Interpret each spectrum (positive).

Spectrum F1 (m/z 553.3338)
70.064/87 (C4H8N+)
87.055/33
98.056/38
125.068/40
167.080/78 (C8H11N2O2+)
183.150/151 (C10H19N2O+)
195.074/64
212.102/461 (C9H14N3O3+)
213.108/84
229.154/999 (C11H21N2O3+)
230.158/151
263.141/35
267.132/81 (C13H19N2O4+)
309.142/158 (C15H21N2O5+)
325.188/169 (C17H27NO5+•)
343.196/72 (C15H27N4O5+)
377.217/36
422.236/53 (C20H32N5O5+)
423.225/59
440.249/180 (C20H34N5O6+)
536.306/87 (C26H42N5O7+ (NH3 lost))
553.333/519 (precursor)
What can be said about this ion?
Likely formula C26H44N6O7 ([M+H]+, ion C26H45N6O7+). It comes off at 2.8 min.

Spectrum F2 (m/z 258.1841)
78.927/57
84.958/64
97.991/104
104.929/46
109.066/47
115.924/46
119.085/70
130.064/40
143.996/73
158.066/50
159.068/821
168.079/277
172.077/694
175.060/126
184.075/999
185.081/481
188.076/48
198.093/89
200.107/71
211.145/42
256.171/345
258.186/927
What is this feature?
Unassigned. It comes off at 5.5 min.

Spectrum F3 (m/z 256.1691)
98.985/26
130.066/24
144.043/24
145.051/32
158.058/35
159.068/999 (C10H9NO+•)
160.070/124
168.081/155
169.087/37
172.075/389 (C11H10NO+ (C6H12 lost))
184.075/794 (C12H10NO+ (C5H12 lost))
186.090/103 (C12H12NO+ (C5H10 lost))
198.091/65 (C13H12NO+ (C4H10 lost))
256.169/367 (precursor)
What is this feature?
Level 4: C17H22NO+. It comes off at 5.5 min.

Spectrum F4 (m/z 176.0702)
65.036/66
77.038/102 (C6H5+ (C4H5NO2 lost))
90.900/127
92.057/87
103.053/83
116.046/138
117.061/54
120.043/273 (C7H6NO+ (C3H4O lost))
128.050/59 (C9H6N+ (CH4O2 lost))
130.063/938
144.044/136 (C9H6NO+ (CH4O lost))
158.060/457 (C10H8NO+ (H2O lost))
159.067/999 (C10H9NO+•)
161.119/55
176.072/99
What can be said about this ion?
Likely formula C10H9NO2 ([M+H]+, ion C10H10NO2+). Class: Quinolines and derivatives. It comes off at 2.5 min.
Candidates for C10H9NO2 [M+H]+, with the chance of each: 1-hydroxy-2-methylquinolin-4-one, Cc1cc(=O)c2ccccc2n1O (46%); something else (54%)

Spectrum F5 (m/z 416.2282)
81.068/41 (C6H9+)
86.097/70
102.090/32
115.041/84
123.116/219 (C9H15+)
127.087/72
144.068/24
145.050/76 (C6H9O4+)
159.064/335 (C7H11O4+)
162.074/33
176.091/32
185.164/22
202.105/249 (C9H16NO4+)
216.122/999 (C10H18NO4+)
217.124/110
242.138/73 (C12H20NO4+)
295.196/25
298.203/26
416.226/163 (precursor)
Which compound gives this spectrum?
Likely formula C20H33NO8 ([M+H]+, ion C20H34NO8+). It comes off at 2.6 min.
Candidates for C20H33NO8 [M+H]+, with the chance of each: COC(=O)CCC(=O)OCCN1C(C)(C)CC(OC(=O)CCC(=O)O)CC1(C)C (in silico) (17%); something else (83%)

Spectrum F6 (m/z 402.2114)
81.068/53
84.079/30
101.023/69 (C4H5O3+)
115.957/59
123.116/132 (C9H15+)
136.063/59
145.050/403 (C6H9O4+)
157.031/29
162.075/74 (C6H12NO4+)
172.135/25
185.166/24
188.110/26
191.006/26
199.146/35
202.107/999 (C9H16NO4+)
203.111/51
228.119/36
241.058/27
272.944/26
322.322/25
326.990/27
402.212/85 (precursor)
Annotation?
Likely formula C19H31NO8 ([M+H]+, ion C19H32NO8+). It comes off at 2.2 min.
Candidates for C19H31NO8 [M+H]+, with the chance of each: CC1(C)CC(OC(=O)CCC(=O)O)CC(C)(C)N1CCOC(=O)CCC(=O)O (in silico) (22%); something else (78%)

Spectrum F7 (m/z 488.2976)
119.085/6 (C9H11+)
139.999/7
183.139/6
194.099/6
201.147/7 (C11H21O3+)
227.140/5
234.172/6
250.139/5 (C12H21NNaO3+)
280.214/6
290.041/6
319.240/11
338.256/14 (C22H35NaO+•)
369.136/7
412.282/8
413.266/113
430.302/9
436.247/7
456.243/8
470.286/63 (C26H41NNaO5+ (H2O lost))
484.217/8
488.297/999 (precursor)
What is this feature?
[M+Na]+ of C26H43NO6: glycocholic acid, CC(CCC(=O)NCC(=O)O)C1CCC2C3C(O)CC4CC(O)CCC4(C)C3CC(O)C12C, or an isomer much like it. Class: Steroids and steroid derivatives. It comes off at 4.6 min.
Candidates for C26H43NO6 [M+Na]+, with the chance of each: glycocholic acid, CC(CCC(=O)NCC(=O)O)C1CCC2C3C(O)CC4CC(O)CCC4(C)C3CC(O)C12C (41%); CC(CCC(=O)NCC(=O)O)C1CCC2C3(O)CCC4CC(O)CCC4(C)C3CC(O)C12C (10%); CC(CCC(=O)NCC(=O)O)C1CCC2C3CC(O)C4CC(O)CCC4(C)C3CC(O)C12C (6%); glycohyocholic acid, CC(CCC(=O)NCC(=O)O)C1CCC2C3C(O)C(O)C4CC(O)CCC4(C)C3CCC12C (6%); something else (37%)

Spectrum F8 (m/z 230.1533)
86.059/25
97.990/58
107.085/42 (C8H11+)
130.065/77 (C9H8N+)
141.961/22
158.059/46 (C10H8NO+ (C5H12 lost))
159.067/999 (C10H9NO+•)
167.037/21
172.076/182
230.153/527 (precursor)
What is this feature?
Likely formula C15H19NO ([M+H]+, ion C15H20NO+). Class: Quinolines and derivatives. It comes off at 4.6 min.
Candidates for C15H19NO [M+H]+, with the chance of each: 2-hexyl-1H-quinolin-4-one, CCCCCCc1cc(=O)c2ccccc2[nH]1 (in silico) (19%); 2-(2,3-dimethylbutyl)quinoline-4-one, CC(C)C(C)Cc1cc(=O)c2ccccc2[nH]1 (7%); something else (74%)

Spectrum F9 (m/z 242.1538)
84.958/23
156.081/21
158.061/31
159.067/339 (C10H9NO+•)
168.080/164 (C12H10N+ (C4H10O lost))
170.061/27
172.074/161 (C11H10NO+ (C5H10 lost))
184.075/999 (C12H10NO+ (C4H10 lost))
186.088/79
198.092/52 (C13H12NO+ (C3H8 lost))
242.154/290 (precursor)
What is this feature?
Precursor ion composition C16H20NO+; no structure assigned. It comes off at 5.0 min.

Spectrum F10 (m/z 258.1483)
84.957/58
128.061/42
130.065/51 (C9H8N+)
144.046/72
145.051/52
146.058/61 (C9H8NO+)
155.072/43
156.080/117 (C11H10N+)
158.059/283 (C10H8NO+)
172.074/151 (C11H10NO+ (C5H10O lost))
174.056/49
175.061/62
184.075/779 (C12H10NO+ (C4H10O lost))
185.079/159
188.068/51
197.082/74
198.090/999 (C13H12NO+ (C3H8O lost))
199.095/151
200.069/62 (C12H10NO2+ (C4H10 lost))
212.104/143
226.121/51 (C15H16NO+ (CH4O lost))
258.147/379 (precursor)
Which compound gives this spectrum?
Best formula C16H19NO2 as [M+H]+; not identified further. It comes off at 4.9 min.

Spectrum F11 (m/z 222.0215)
77.037/50
84.972/86
97.967/49
104.046/120
108.001/47
119.034/140
121.010/252
132.043/648 (C8H6NO+ (C2H2O2S lost))
137.006/105
143.039/187
149.004/249 (C8H5OS+ (C2H3NO2 lost))
158.009/82
162.017/46
176.016/999 (C9H6NOS+ (CH2O2 lost))
204.010/730 (C10H6NO2S+ (H2O lost))
206.007/77
222.024/42
Which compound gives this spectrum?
[M+H]+ of C10H7NO3S. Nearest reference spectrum Aeruginoic acid, c1(O)ccccc1-c1nc(C(=O)O)cs1; the fit is partial, so an isomer is as likely. Belongs to Azoles. It comes off at 4.2 min.

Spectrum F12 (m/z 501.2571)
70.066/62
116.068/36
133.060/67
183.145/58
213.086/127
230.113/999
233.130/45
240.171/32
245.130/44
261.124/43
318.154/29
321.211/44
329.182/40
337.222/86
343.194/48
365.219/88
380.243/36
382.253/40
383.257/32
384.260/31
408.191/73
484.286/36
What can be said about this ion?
No annotation. It comes off at 3.3 min.

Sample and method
Organism: Pseudomonas aeruginosa
Mass spectrometer: impact
Study design: Pseudomonas aeruginosa PAO1 was grown statically for 72 h in synthetic cystic fibrosis sputum medium (SCFM1) with or without 0.5% porcine gastric mucin. The study asks how mucin changes secondary metabolite production, including siderophores. Uninoculated medium controls and standard mixes were also run.
Sample metadata: strain: PAO1; medium: SCFM1; time: 72 h
Data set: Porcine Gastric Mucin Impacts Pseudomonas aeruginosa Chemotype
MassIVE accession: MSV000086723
